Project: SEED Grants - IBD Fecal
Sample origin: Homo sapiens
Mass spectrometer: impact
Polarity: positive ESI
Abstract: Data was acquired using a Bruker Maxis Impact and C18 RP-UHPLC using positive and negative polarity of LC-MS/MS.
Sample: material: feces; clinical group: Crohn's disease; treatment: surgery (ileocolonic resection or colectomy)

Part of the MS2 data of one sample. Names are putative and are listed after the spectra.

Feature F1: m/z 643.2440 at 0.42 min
mass: 240.0712 | RelativeIntensity: 12; mass: 249.0790 | RelativeIntensity: 18; mass: 300.0897 | RelativeIntensity: 18; mass: 321.1040 | RelativeIntensity: 30; mass: 330.1073 | RelativeIntensity: 95; mass: 481.1927 | RelativeIntensity: 23; mass: 523.1929 | RelativeIntensity: 13 | label: C25H27N6O7+; mass: 583.2169 | RelativeIntensity: 12 | label: C27H30FN7O7+•; mass: 625.2316 | RelativeIntensity: 20 | label: C29H31F2N8O6+ (loss of H2O); mass: 643.2422 | RelativeIntensity: 999 | label: precursor
Feature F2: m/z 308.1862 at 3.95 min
mass: 79.0547 | RelativeIntensity: 49 | label: C6H7+; mass: 85.0289 | RelativeIntensity: 708 | label: C4H5O2+; mass: 91.0529 | RelativeIntensity: 47; mass: 108.0429 | RelativeIntensity: 81; mass: 123.0428 | RelativeIntensity: 335; mass: 144.1022 | RelativeIntensity: 97 | label: C7H14NO2+; mass: 147.0804 | RelativeIntensity: 999 | label: C10H11O+; mass: 148.0842 | RelativeIntensity: 127; mass: 156.0103 | RelativeIntensity: 130; mass: 156.0766 | RelativeIntensity: 173; mass: 165.0902 | RelativeIntensity: 317 | label: C10H13O2+; mass: 249.1090 | RelativeIntensity: 196; mass: 308.1861 | RelativeIntensity: 108 | label: precursor
Feature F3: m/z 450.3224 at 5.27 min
mass: 76.0408 | RelativeIntensity: 67; mass: 121.0991 | RelativeIntensity: 115; mass: 133.0992 | RelativeIntensity: 82; mass: 135.1165 | RelativeIntensity: 107 | label: C10H15+; mass: 147.1162 | RelativeIntensity: 178 | label: C11H15+; mass: 149.1312 | RelativeIntensity: 175; mass: 158.0800 | RelativeIntensity: 232; mass: 159.1172 | RelativeIntensity: 155 | label: C12H15+; mass: 161.1320 | RelativeIntensity: 140 | label: C12H17+; mass: 163.1126 | RelativeIntensity: 97 | label: C11H15O+; mass: 163.1479 | RelativeIntensity: 71 | label: C12H19+; mass: 175.1475 | RelativeIntensity: 218 | label: C13H19+; mass: 177.1263 | RelativeIntensity: 158 | label: C12H17O+; mass: 185.1323 | RelativeIntensity: 84 | label: C14H17+; mass: 187.1504 | RelativeIntensity: 106; mass: 189.1279 | RelativeIntensity: 81; mass: 189.1626 | RelativeIntensity: 105; mass: 199.1467 | RelativeIntensity: 74; mass: 201.1637 | RelativeIntensity: 383 | label: C15H21+; mass: 202.1714 | RelativeIntensity: 72; mass: 203.1790 | RelativeIntensity: 81 | label: C15H23+; mass: 211.1452 | RelativeIntensity: 76; mass: 212.1275 | RelativeIntensity: 70; mass: 213.1639 | RelativeIntensity: 81 | label: C16H21+; mass: 215.1794 | RelativeIntensity: 222 | label: C16H23+; mass: 216.1837 | RelativeIntensity: 70; mass: 217.1600 | RelativeIntensity: 66; mass: 243.2105 | RelativeIntensity: 76 | label: C18H27+; mass: 252.1583 | RelativeIntensity: 121; mass: 257.1902 | RelativeIntensity: 77; mass: 321.2579 | RelativeIntensity: 411 | label: C24H33+; mass: 322.2608 | RelativeIntensity: 103; mass: 339.2682 | RelativeIntensity: 740 | label: C24H35O+; mass: 340.2723 | RelativeIntensity: 247; mass: 414.3014 | RelativeIntensity: 999 | label: C26H40NO3+ (loss of 2 H2O); mass: 415.3054 | RelativeIntensity: 327
Feature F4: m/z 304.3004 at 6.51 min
mass: 91.0542 | RelativeIntensity: 796 | label: C7H7+; mass: 92.0575 | RelativeIntensity: 60; mass: 212.2375 | RelativeIntensity: 999 | label: C14H30N+ (loss of C7H8); mass: 213.2405 | RelativeIntensity: 121; mass: 304.3006 | RelativeIntensity: 703 | label: precursor
Feature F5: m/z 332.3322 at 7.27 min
mass: 91.0546 | RelativeIntensity: 582 | label: C7H7+; mass: 240.2691 | RelativeIntensity: 999 | label: C16H34N+ (loss of C7H8); mass: 241.2736 | RelativeIntensity: 120; mass: 242.2739 | RelativeIntensity: 77; mass: 332.3328 | RelativeIntensity: 837 | label: precursor

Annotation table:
F1 (643.2440): C29H33F2N8O7+ fits the precursor and fragments; [M+H]+ of C29H32F2N8O7. Structure not assigned.
F2 (308.1862): The ion is C17H26NO4+.
F3 (450.3224): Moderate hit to Glycoursodeoxycholic acid, CC(CCC(=O)NCC(=O)O)C1CCC2C3C(O)CC4CC(O)CCC4(C)C3CCC12C; C26H43NO5 as [M+H]+. The formula is firmer than the structure. The spectrum does not separate it from glycodeoxycholic acid (CC(CCC(=O)NCC(=O)O)C1CCC2C3CCC4CC(O)CCC4(C)C3CC(O)C12C).
F4 (304.3004): [M]+ of C21H38N: Benzododecinium, CCCCCCCCCCCC[N+](C)(C)Cc1ccccc1, or an isomer much like it. Confidence 0.96.
Chance of each structure for C21H38N [M]+: Benzododecinium, CCCCCCCCCCCC[N+](C)(C)Cc1ccccc1: 96%; other: 4%
F5 (332.3322): [M]+ of C23H42N: Benzyl-dimethyl-tetradecylammonium, CCCCCCCCCCCCCC[N+](C)(C)Cc1ccccc1, or an isomer much like it. Class: Benzene and substituted derivatives. Confidence 0.97.
Chance of each structure for C23H42N [M]+: Benzyl-dimethyl-tetradecylammonium, CCCCCCCCCCCCCC[N+](C)(C)Cc1ccccc1: 97%; other: 3%
